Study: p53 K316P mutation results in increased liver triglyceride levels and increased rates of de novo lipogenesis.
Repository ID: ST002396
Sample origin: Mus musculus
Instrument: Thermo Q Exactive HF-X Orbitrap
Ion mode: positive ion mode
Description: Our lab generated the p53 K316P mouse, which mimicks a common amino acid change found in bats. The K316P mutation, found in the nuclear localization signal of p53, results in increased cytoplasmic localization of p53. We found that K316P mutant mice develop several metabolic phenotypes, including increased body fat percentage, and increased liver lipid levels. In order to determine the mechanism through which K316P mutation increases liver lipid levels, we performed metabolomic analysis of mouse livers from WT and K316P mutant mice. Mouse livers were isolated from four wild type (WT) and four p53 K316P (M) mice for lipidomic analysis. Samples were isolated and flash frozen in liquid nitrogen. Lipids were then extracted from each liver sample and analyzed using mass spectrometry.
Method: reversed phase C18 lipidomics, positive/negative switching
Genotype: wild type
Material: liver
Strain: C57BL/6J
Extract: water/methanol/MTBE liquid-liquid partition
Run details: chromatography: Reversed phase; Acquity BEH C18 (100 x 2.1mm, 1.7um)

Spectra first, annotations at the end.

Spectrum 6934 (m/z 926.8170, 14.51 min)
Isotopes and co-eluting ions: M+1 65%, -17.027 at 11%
{67.0548, 56%} <C5H7+>
{69.0704, 44%} <C5H9+>
{71.0862, 40%} <C5H11+>
{79.0547, 19%} <C6H7+>
{81.0704, 100%} <C6H9+>
{83.0862, 51%} <C6H11+>
{85.1019, 29%} <C6H13+>
{91.0545, 23%} <C7H7+>
{93.0704, 39%} <C7H9+>
{95.0858, 75%} <C7H11+>
{97.1016, 43%} <C7H13+>
{105.0703, 29%} <C8H9+>
{107.0860, 17%} <C8H11+>
{109.1014, 52%} <C8H13+>
{119.0854, 26%} <C9H11+>
{121.1012, 37%} <C9H13+>
{131.0863, 16%} <C10H11+>
{133.1014, 17%} <C10H13+>
{145.1014, 15%} <C11H13+>
{203.1789, 14%}
{297.2578, 22%} <C22H33+>
{315.2685, 23%} <C22H35O+>
{339.2917, 19%} <C21H39O3+>
{577.5191, 94%} <C37H69O4+>
{603.5323, 23%}
{625.5154, 22%}
{627.5376, 68%} <C41H71O4+>
{629.5499, 33%}
{653.5480, 60%}
{703.7418, 17%}
{741.5372, 16%}
{809.8290, 15%}
Spectrum 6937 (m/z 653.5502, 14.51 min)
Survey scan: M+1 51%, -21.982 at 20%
{55.0550, 26%} <C4H7+>
{57.0706, 23%} <C4H9+>
{67.0549, 60%} <C5H7+>
{69.0706, 48%} <C5H9+>
{71.0862, 10%} <C5H11+>
{79.0547, 29%} <C6H7+>
{81.0704, 79%} <C6H9+>
{83.0861, 50%} <C6H11+>
{91.0548, 39%} <C7H7+>
{93.0703, 41%} <C7H9+>
{95.0860, 75%} <C7H11+>
{97.1015, 29%} <C7H13+>
{105.0703, 35%} <C8H9+>
{107.0857, 27%} <C8H11+>
{109.1014, 37%} <C8H13+>
{111.1171, 11%} <C8H15+>
{117.0701, 13%} <C9H9+>
{119.0858, 32%} <C9H11+>
{121.1014, 42%} <C9H13+>
{123.1169, 13%} <C9H15+>
{131.0857, 17%} <C10H11+>
{133.1012, 26%} <C10H13+>
{135.1172, 29%} <C10H15+>
{145.1011, 12%} <C11H13+>
{147.1167, 12%} <C11H15+>
{149.1327, 10%} <C11H17+>
{159.1165, 10%} <C12H15+>
{161.1323, 8%} <C12H17+>
{175.1478, 8%} <C13H19+>
{189.1640, 9%} <C14H21+>
{203.1798, 19%} <C15H23+>
{265.2523, 18%}
{297.2578, 11%} <C22H33+>
{315.2682, 12%}
{339.2888, 15%}
{653.5496, 100%} <precursor>
Spectrum 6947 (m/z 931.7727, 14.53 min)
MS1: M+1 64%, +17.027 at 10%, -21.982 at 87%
{67.0547, 2%} <C5H7+>
{69.0708, 3%} <C5H9+>
{71.0862, 2%} <C5H11+>
{81.0705, 5%} <C6H9+>
{83.0861, 3%} <C6H11+>
{85.1017, 2%} <C6H13+>
{91.0545, 2%} <C7H7+>
{95.0860, 4%} <C7H11+>
{97.1018, 2%} <C7H13+>
{109.1016, 2%} <C8H13+>
{123.1172, 1%} <C9H15+>
{133.1017, 1%} <C10H13+>
{208.9694, 1%}
{302.1579, 2%}
{577.5239, 5%}
{599.5020, 8%} <C37H68NaO4+>
{625.5186, 2%} <C39H70NaO4+>
{627.5339, 2%} <C39H72NaO4+>
{629.5500, 2%} <C39H74NaO4+>
{649.5165, 8%} <C41H70NaO4+>
{651.5298, 3%}
{653.5558, 4%}
{675.5331, 8%} <C43H72NaO4+>
{931.7721, 100%} <precursor>
Spectrum 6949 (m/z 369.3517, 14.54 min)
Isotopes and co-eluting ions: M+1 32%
{57.0706, 5%} <C4H9+>
{69.0705, 5%} <C5H9+>
{71.0862, 4%} <C5H11+>
{81.0704, 10%} <C6H9+>
{83.0860, 8%} <C6H11+>
{93.0703, 5%} <C7H9+>
{95.0859, 16%} <C7H11+>
{97.1016, 6%} <C7H13+>
{105.0702, 4%} <C8H9+>
{107.0860, 5%} <C8H11+>
{109.1016, 13%} <C8H13+>
{111.1169, 4%} <C8H15+>
{119.0857, 4%} <C9H11+>
{121.1012, 8%} <C9H13+>
{123.1171, 8%} <C9H15+>
{133.1011, 7%} <C10H13+>
{135.1169, 18%} <C10H15+>
{147.1168, 29%} <C11H15+>
{149.1325, 9%} <C11H17+>
{159.1167, 3%} <C12H15+>
{161.1325, 22%} <C12H17+>
{163.1482, 4%} <C12H19+>
{173.1323, 3%} <C13H17+>
{175.1482, 10%} <C13H19+>
{187.1478, 5%} <C14H19+>
{189.1641, 6%} <C14H21+>
{201.1636, 5%} <C15H21+>
{203.1787, 5%}
{215.1791, 8%}
{229.1956, 4%} <C17H25+>
{243.2107, 7%} <C18H27+>
{257.2269, 4%} <C19H29+>
{259.2424, 7%} <C19H31+>
{273.2581, 5%} <C20H33+>
{287.2738, 4%} <C21H35+>
{369.3514, 100%} <precursor>
Spectrum 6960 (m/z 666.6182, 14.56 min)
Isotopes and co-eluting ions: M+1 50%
{60.9983, 15%}
{81.0702, 6%} <C6H9+>
{95.0860, 15%} <C7H11+>
{109.1017, 11%} <C8H13+>
{111.1169, 7%} <C8H15+>
{115.9765, 7%}
{123.1167, 8%} <C9H15+>
{133.1008, 7%} <C10H13+>
{135.1170, 15%} <C10H15+>
{147.1166, 27%} <C11H15+>
{149.1324, 7%} <C11H17+>
{161.1324, 25%} <C12H17+>
{175.1488, 9%} <C13H19+>
{215.1782, 8%}
{259.2435, 6%} <C19H31+>
{289.9914, 6%}
{298.1994, 5%}
{324.9498, 7%}
{369.3515, 100%} <C27H45+>
Spectrum 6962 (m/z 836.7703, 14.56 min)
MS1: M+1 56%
{60.9973, 14%}
{67.0550, 20%} <C5H7+>
{69.0705, 21%} <C5H9+>
{71.0859, 38%} <C5H11+>
{81.0704, 37%} <C6H9+>
{83.0860, 32%} <C6H11+>
{85.1016, 24%} <C6H13+>
{95.0860, 45%} <C7H11+>
{97.1016, 20%} <C7H13+>
{109.1016, 30%} <C8H13+>
{111.1170, 8%} <C8H15+>
{123.1168, 19%} <C9H15+>
{125.1328, 6%} <C9H17+>
{135.1175, 10%} <C10H15+>
{239.2365, 9%}
{265.2514, 10%}
{342.3742, 6%} <C22H48NO+>
{358.4427, 9%}
{370.8433, 7%}
{537.4883, 70%} <C34H65O4+>
{549.4841, 12%}
{551.5031, 25%}
{563.5045, 100%} <C36H67O4+>
{565.5117, 10%}
{577.5175, 59%}
{826.0145, 8%}
Spectrum 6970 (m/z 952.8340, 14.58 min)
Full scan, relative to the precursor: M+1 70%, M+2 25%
{67.0549, 76%} <C5H7+>
{69.0705, 60%} <C5H9+>
{71.0860, 27%} <C5H11+>
{79.0547, 30%} <C6H7+>
{81.0704, 95%} <C6H9+>
{83.0861, 62%} <C6H11+>
{85.1017, 31%} <C6H13+>
{91.0546, 38%} <C7H7+>
{93.0704, 45%} <C7H9+>
{95.0860, 100%} <C7H11+>
{97.1017, 43%} <C7H13+>
{105.0704, 33%} <C8H9+>
{107.0857, 42%} <C8H11+>
{109.1015, 48%} <C8H13+>
{119.0859, 38%} <C9H11+>
{121.1020, 34%} <C9H13+>
{123.1171, 25%} <C9H15+>
{131.0854, 27%} <C10H11+>
{133.1013, 38%} <C10H13+>
{135.1168, 38%} <C10H15+>
{145.1014, 28%} <C11H13+>
{173.1331, 22%} <C13H17+>
{203.1790, 30%}
{214.7950, 25%}
{214.8139, 39%}
{214.8337, 51%}
{214.8539, 24%}
{339.2896, 39%} <C21H39O3+>
{577.5168, 46%}
{603.5331, 51%}
{605.5497, 69%}
{631.5635, 68%}
{651.5332, 44%}
{653.5478, 70%}
{655.5686, 27%} <C43H75O4+>
{679.5610, 29%}
Spectrum 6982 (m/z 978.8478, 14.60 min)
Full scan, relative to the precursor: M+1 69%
{69.0703, 24%} <C5H9+>
{71.0860, 40%} <C5H11+>
{79.0547, 42%} <C6H7+>
{81.0705, 99%} <C6H9+>
{83.0860, 38%} <C6H11+>
{85.1016, 21%} <C6H13+>
{91.0544, 52%} <C7H7+>
{93.0703, 61%} <C7H9+>
{95.0859, 100%} <C7H11+>
{97.1016, 24%} <C7H13+>
{105.0701, 38%} <C8H9+>
{107.0858, 28%} <C8H11+>
{109.1015, 52%} <C8H13+>
{117.0702, 23%} <C9H9+>
{119.0852, 32%} <C9H11+>
{121.1010, 46%} <C9H13+>
{123.1168, 26%} <C9H15+>
{131.0854, 33%} <C10H11+>
{133.1011, 31%} <C10H13+>
{135.1166, 33%} <C10H15+>
{145.1006, 24%}
{149.1325, 18%} <C11H17+>
{159.1171, 18%} <C12H15+>
{163.1483, 20%} <C12H19+>
{203.1792, 35%}
{337.2748, 19%} <C21H37O3+>
{339.2849, 14%}
{395.3591, 15%}
{603.5384, 25%} <C39H71O4+>
{629.5475, 40%}
{631.5585, 52%}
{657.5797, 59%}
{677.5488, 34%}
{681.5812, 40%}
{838.8997, 15%}
Spectrum 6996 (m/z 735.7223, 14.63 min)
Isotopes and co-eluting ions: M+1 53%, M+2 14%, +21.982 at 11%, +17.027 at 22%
{55.0550, 23%} <C4H7+>
{57.0705, 76%} <C4H9+>
{60.9974, 8%}
{61.0006, 7%}
{67.0548, 12%} <C5H7+>
{69.0705, 49%} <C5H9+>
{71.0861, 62%} <C5H11+>
{81.0705, 26%} <C6H9+>
{83.0860, 63%} <C6H11+>
{85.1018, 40%} <C6H13+>
{89.0602, 11%}
{95.0857, 32%} <C7H11+>
{97.1017, 66%} <C7H13+>
{99.1175, 8%} <C7H15+>
{103.0756, 9%} <C5H11O2+>
{109.1017, 22%} <C8H13+>
{111.1173, 30%} <C8H15+>
{123.1173, 6%} <C9H15+>
{125.1332, 10%} <C9H17+>
{137.1334, 6%} <C10H17+>
{239.2374, 12%} <C16H31O+>
{245.2343, 6%}
{257.2477, 100%} <C16H33O2+>
{260.1454, 6%}
{328.9197, 6%}
{365.9484, 6%}
Spectrum 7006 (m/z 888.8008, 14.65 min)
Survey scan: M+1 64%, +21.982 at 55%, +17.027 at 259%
{67.0547, 48%} <C5H7+>
{69.0704, 33%} <C5H9+>
{71.0860, 28%} <C5H11+>
{81.0708, 61%} <C6H9+>
{83.0860, 42%} <C6H11+>
{85.1014, 15%} <C6H13+>
{95.0860, 67%} <C7H11+>
{97.1017, 27%} <C7H13+>
{107.0863, 15%} <C8H11+>
{109.1014, 36%} <C8H13+>
{111.1164, 14%} <C8H15+>
{121.1011, 22%} <C9H13+>
{123.1168, 21%} <C9H15+>
{135.1164, 30%} <C10H15+>
{137.1330, 18%} <C10H17+>
{149.1327, 15%} <C11H17+>
{239.2401, 15%}
{253.2522, 13%}
{575.4980, 32%}
{589.5182, 69%}
{591.5358, 100%} <C38H71O4+>
{601.5176, 68%}
{615.5319, 50%}
{761.7163, 14%}
Spectrum 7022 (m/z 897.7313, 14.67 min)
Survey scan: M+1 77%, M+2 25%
{67.0546, 57%} <C5H7+>
{81.0703, 85%} <C6H9+>
{95.0857, 100%} <C7H11+>
{123.1167, 42%} <C9H15+>
{156.0446, 34%}
{163.2109, 35%}
{171.0260, 41%}
{599.5012, 70%}
{600.5045, 85%}
Spectrum 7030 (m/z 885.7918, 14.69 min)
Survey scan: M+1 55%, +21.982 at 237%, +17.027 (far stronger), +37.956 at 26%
{67.0550, 52%} <C5H7+>
{69.0707, 48%} <C5H9+>
{71.0862, 38%} <C5H11+>
{79.0551, 9%} <C6H7+>
{81.0706, 92%} <C6H9+>
{83.0862, 66%} <C6H11+>
{85.1018, 23%} <C6H13+>
{93.0704, 16%} <C7H9+>
{95.0861, 100%} <C7H11+>
{97.1020, 45%} <C7H13+>
{107.0861, 18%} <C8H11+>
{109.1018, 56%} <C8H13+>
{111.1172, 18%} <C8H15+>
{119.0861, 11%} <C9H11+>
{121.1017, 37%} <C9H13+>
{123.1170, 29%} <C9H15+>
{135.1168, 36%} <C10H15+>
{137.1330, 20%} <C10H17+>
{149.1328, 17%} <C11H17+>
{161.1326, 9%} <C12H17+>
{165.1640, 11%} <C12H21+>
{247.2428, 12%} <C18H31+>
{265.2548, 16%}
{302.2132, 20%}
{339.2885, 17%}
{341.3063, 15%} <C21H41O3+>
{527.4836, 17%} <C36H63O2+>
{529.4951, 12%}
{545.4955, 11%} <C36H65O3+>
{555.5147, 12%} <C38H67O2+>
{573.5231, 14%}
{601.5168, 24%}
{603.5364, 69%} <C39H71O4+>
{605.5480, 16%}
{629.5483, 25%}
{885.7913, 77%} <precursor>
Spectrum 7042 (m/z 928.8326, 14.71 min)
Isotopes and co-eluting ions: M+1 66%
{67.0548, 41%} <C5H7+>
{69.0705, 27%} <C5H9+>
{71.0861, 15%} <C5H11+>
{81.0704, 70%} <C6H9+>
{83.0863, 40%} <C6H11+>
{85.1018, 7%} <C6H13+>
{93.0701, 21%} <C7H9+>
{95.0860, 68%} <C7H11+>
{97.1017, 28%} <C7H13+>
{107.0856, 13%} <C8H11+>
{109.1014, 31%} <C8H13+>
{111.1167, 15%} <C8H15+>
{121.1014, 26%} <C9H13+>
{123.1168, 17%} <C9H15+>
{133.1014, 9%} <C10H13+>
{135.1167, 18%} <C10H15+>
{149.1323, 14%} <C11H17+>
{161.1329, 11%} <C12H17+>
{263.2365, 16%}
{265.2534, 19%} <C18H33O+>
{339.2889, 14%}
{356.2373, 8%} <C26H30N+>
{473.2191, 9%}
{490.0596, 8%}
{599.5007, 22%}
{601.5217, 66%} <C39H69O4+>
{603.5377, 21%} <C39H71O4+>
{629.5500, 89%}
{631.5668, 100%} <C41H75O4+>
Spectrum 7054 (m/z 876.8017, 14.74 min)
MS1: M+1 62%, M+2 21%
{67.0547, 17%} <C5H7+>
{69.0706, 22%} <C5H9+>
{71.0860, 15%} <C5H11+>
{81.0705, 35%} <C6H9+>
{83.0857, 20%} <C6H11+>
{85.1017, 14%} <C6H13+>
{93.0701, 6%} <C7H9+>
{95.0858, 44%} <C7H11+>
{97.1014, 19%} <C7H13+>
{107.0858, 8%} <C8H11+>
{109.1015, 24%} <C8H13+>
{111.1175, 7%} <C8H15+>
{121.1011, 10%} <C9H13+>
{123.1169, 11%} <C9H15+>
{135.1169, 12%} <C10H15+>
{137.1326, 6%} <C10H17+>
{265.2519, 12%}
{298.1708, 6%}
{302.2064, 9%}
{373.1490, 5%}
{482.6765, 4%}
{530.2650, 6%}
{575.5029, 21%}
{577.4247, 7%}
{577.5194, 100%} <C37H69O4+>
{579.5337, 24%}
{603.5346, 76%} <C39H71O4+>
{659.3769, 6%}
{797.1070, 5%}
Spectrum 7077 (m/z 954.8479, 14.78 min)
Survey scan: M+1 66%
{67.0548, 51%} <C5H7+>
{69.0705, 34%} <C5H9+>
{71.0859, 19%} <C5H11+>
{79.0548, 28%} <C6H7+>
{81.0704, 100%} <C6H9+>
{83.0860, 33%} <C6H11+>
{85.1018, 29%} <C6H13+>
{91.0548, 15%} <C7H7+>
{93.0703, 34%} <C7H9+>
{95.0860, 80%} <C7H11+>
{97.1015, 29%} <C7H13+>
{105.0703, 24%} <C8H9+>
{107.0858, 36%} <C8H11+>
{109.1014, 52%} <C8H13+>
{119.0858, 18%} <C9H11+>
{121.1015, 34%} <C9H13+>
{123.1172, 37%} <C9H15+>
{131.0861, 15%} <C10H11+>
{133.1016, 15%} <C10H13+>
{135.1165, 29%} <C10H15+>
{189.1640, 14%} <C14H21+>
{203.1803, 13%} <C15H23+>
{214.8190, 28%}
{214.8389, 35%}
{214.8602, 16%}
{339.2928, 14%} <C24H37N+•>
{577.5123, 24%}
{599.4998, 23%}
{605.5482, 32%}
{625.5173, 17%}
{627.5373, 19%} <C41H71O4+>
{631.5638, 64%}
{653.5447, 30%}
{655.5657, 65%}
{657.5817, 68%} <C43H77O4+>
{681.5784, 30%}
Spectrum 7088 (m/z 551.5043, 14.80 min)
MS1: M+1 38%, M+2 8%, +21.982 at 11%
{55.0549, 6%} <C4H7+>
{57.0706, 83%} <C4H9+>
{61.0008, 4%}
{67.0550, 20%} <C5H7+>
{69.0706, 17%} <C5H9+>
{71.0863, 76%} <C5H11+>
{81.0705, 35%} <C6H9+>
{83.0862, 32%} <C6H11+>
{85.1018, 51%} <C6H13+>
{95.0861, 57%} <C7H11+>
{97.1016, 21%} <C7H13+>
{99.1171, 8%} <C7H15+>
{109.1016, 37%} <C8H13+>
{111.1169, 6%} <C8H15+>
{123.1169, 17%} <C9H15+>
{125.1325, 3%} <C9H17+>
{137.1326, 7%} <C10H17+>
{214.9741, 8%}
{215.0080, 8%}
{239.2374, 30%} <C16H31O+>
{551.5035, 100%} <precursor>
Spectrum 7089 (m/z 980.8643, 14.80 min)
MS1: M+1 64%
{69.0708, 39%} <C5H9+>
{71.0862, 35%} <C5H11+>
{79.0549, 39%} <C6H7+>
{81.0705, 85%} <C6H9+>
{83.0864, 38%} <C6H11+>
{91.0548, 34%} <C7H7+>
{93.0707, 37%} <C7H9+>
{95.0862, 100%} <C7H11+>
{97.1018, 40%} <C7H13+>
{105.0705, 22%} <C8H9+>
{107.0862, 21%} <C8H11+>
{109.1016, 44%} <C8H13+>
{111.1178, 12%} <C8H15+>
{117.0704, 16%} <C9H9+>
{119.0858, 22%} <C9H11+>
{121.1018, 49%} <C9H13+>
{123.1175, 25%} <C9H15+>
{131.0856, 18%} <C10H11+>
{135.1175, 34%} <C10H15+>
{145.1007, 14%} <C11H13+>
{149.1332, 15%} <C11H17+>
{161.1319, 13%}
{203.1801, 23%} <C15H23+>
{348.3864, 13%}
{577.5099, 15%} <C36H67NO4+•>
{603.5405, 24%} <C42H69NO+•>
{605.5482, 14%}
{631.5714, 55%} <C44H73NO+•>
{634.5889, 18%}
{635.5874, 14%}
{653.5518, 31%} <C43H73O4+>
{679.5638, 32%}
{681.5812, 55%}
{683.5986, 29%} <C45H79O4+>
{808.3177, 12%}
{870.0404, 12%}
Spectrum 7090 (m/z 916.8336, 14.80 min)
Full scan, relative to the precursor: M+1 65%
{67.0549, 27%} <C5H7+>
{69.0706, 22%} <C5H9+>
{71.0861, 9%} <C5H11+>
{79.0546, 6%} <C6H7+>
{81.0704, 40%} <C6H9+>
{83.0859, 25%} <C6H11+>
{85.1016, 10%} <C6H13+>
{93.0704, 6%} <C7H9+>
{95.0862, 41%} <C7H11+>
{97.1015, 26%} <C7H13+>
{107.0857, 6%} <C8H11+>
{109.1016, 25%} <C8H13+>
{111.1171, 8%} <C8H15+>
{121.1013, 15%} <C9H13+>
{123.1169, 14%} <C9H15+>
{125.1322, 7%} <C9H17+>
{135.1166, 14%} <C10H15+>
{137.1327, 5%} <C10H17+>
{148.1035, 5%}
{149.1332, 7%} <C11H17+>
{151.1484, 6%} <C11H19+>
{263.2372, 6%} <C18H31O+>
{265.2519, 11%}
{302.2084, 8%}
{510.2114, 4%}
{538.8937, 5%}
{589.5171, 10%}
{601.5231, 27%} <C39H69O4+>
{603.5359, 42%} <C39H71O4+>
{617.4434, 7%}
{617.5506, 100%} <C40H73O4+>
{619.5662, 38%} <C40H75O4+>
{629.5443, 11%}
{745.2863, 4%}
{908.7848, 5%}

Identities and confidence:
6934 (926.8170): Tentative composition C59H108NO6+.
6937 (653.5502): Ion formula C43H73O4+; adduct and structure open. Class: Glycerolipids. (p = 0.91)
6947 (931.7727): C59H104NaO6+; most likely C59H104O6 as [M+Na]+. No structure assigned. Class: Glycerolipids. (p = 0.93)
6949 (369.3517): Ion formula C27H45+; adduct and structure open. Class: Steroids and steroid derivatives. May be an in-source fragment. (p = 1.00)
6960 (666.6182): Fragments are those of a cholesteryl ester. Mass fits CE 18:2, C45H76O2, as [M+NH4]+.
6962 (836.7703): triacylglycerol; TG 49:1; C52H98O6; [M+NH4]+. Sum composition; the individual chains are not resolved.
6970 (952.8340): Lipid: TG 58:6 (C61H106O6, [M+NH4]+). Only the total of carbons and double bonds is known.
6982 (978.8478): triacylglycerol; TG 60:7; C63H108O6; [M+NH4]+.
6996 (735.7223): Best formula C48H94O4 as [M+H]+; not identified further.
7006 (888.8008): triacylglycerol; TG 53:3; C56H102O6; [M+NH4]+. Sum composition; the individual chains are not resolved.
7022 (897.7313): Tentative composition C55H102KO6+.
7030 (885.7918): C57H105O6+; most likely C57H104O6 as [M+H]+. No structure assigned. Class: Glycerolipids. (p = 0.91)
7042 (928.8326): Level 3: TG 56:4 | C59H106O6 | [M+NH4]+.
7054 (876.8017): Lipid: TG 52:2 (C55H102O6, [M+NH4]+).
7077 (954.8479): C61H112NO6+; most likely C61H108O6 as [M+NH4]+. No structure assigned. Class: Glycerolipids. (p = 0.96)
7088 (551.5043): Ion formula C35H67O4+; adduct and structure open. Class: Glycerolipids.
7089 (980.8643): Ion formula C63H114NO6+; adduct and structure open. Class: Glycerolipids. (p = 0.93)
7090 (916.8336): [M+NH4]+ of TG 55:3, C58H106O6 (rule-based lipid annotation).
